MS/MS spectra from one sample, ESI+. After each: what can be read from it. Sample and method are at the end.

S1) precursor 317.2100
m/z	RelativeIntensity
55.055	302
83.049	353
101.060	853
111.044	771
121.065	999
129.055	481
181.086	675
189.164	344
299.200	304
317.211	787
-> Level 3: related to the [M+H]+ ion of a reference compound, CCC=CCC(O)C=CC1C(O)CC2OC(=CCCCC(=O)O)CC21, with -H2O2 (-34.0055 Da). 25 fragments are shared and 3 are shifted. That gives C20H28O3 ([M+H]+). The formula is firmer than the structure. Retention 3.9 min.
Annotated peaks: 55.055 = C4H7+; 83.049 = C5H7O+; 101.060 = C5H9O2+; 111.044 = C6H7O2+; 121.065 = C8H9O+; 129.055 = C6H9O3+; 181.086 = C10H13O3+; 299.200 = C20H27O2+; 317.211 = C20H29O3+ precursor

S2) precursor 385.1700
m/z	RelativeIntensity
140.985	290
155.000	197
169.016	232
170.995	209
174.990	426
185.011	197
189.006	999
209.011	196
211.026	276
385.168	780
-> Unknown. Retention 7.7 min.

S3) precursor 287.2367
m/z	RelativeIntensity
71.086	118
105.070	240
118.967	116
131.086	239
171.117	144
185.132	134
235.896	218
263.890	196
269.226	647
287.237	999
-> Ion formula C20H31O+; adduct and structure open. Confidence 1.00. Retention 7.8 min.
Annotated peaks: 71.086 = C5H11+; 105.070 = C8H9+; 131.086 = C10H11+; 171.117 = C13H15+; 185.132 = C14H17+; 269.226 = C20H29+; 287.237 = C20H31O+ precursor

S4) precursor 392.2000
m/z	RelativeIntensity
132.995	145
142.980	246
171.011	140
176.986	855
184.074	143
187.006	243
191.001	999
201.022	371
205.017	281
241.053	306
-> Unknown. Retention 8.3 min.

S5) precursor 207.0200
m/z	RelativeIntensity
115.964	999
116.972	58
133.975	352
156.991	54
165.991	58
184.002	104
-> No confident match or formula. Retention 8.7 min.

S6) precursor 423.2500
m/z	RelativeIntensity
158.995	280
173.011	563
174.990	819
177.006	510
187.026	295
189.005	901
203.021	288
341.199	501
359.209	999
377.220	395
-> No confident match or formula. Retention 8.8 min.

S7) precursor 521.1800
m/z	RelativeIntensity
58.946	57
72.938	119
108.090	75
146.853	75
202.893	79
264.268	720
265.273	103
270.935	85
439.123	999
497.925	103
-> Unassigned. Retention 8.9 min.

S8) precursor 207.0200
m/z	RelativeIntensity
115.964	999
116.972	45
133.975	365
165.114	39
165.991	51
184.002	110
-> No confident match or formula. Retention 10.2 min.

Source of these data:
Organism: Mus musculus
Acquired on: Q Exactive
Sample: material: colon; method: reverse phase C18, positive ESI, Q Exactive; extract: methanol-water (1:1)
Project: ABX 3D Mouse Plates 1-16
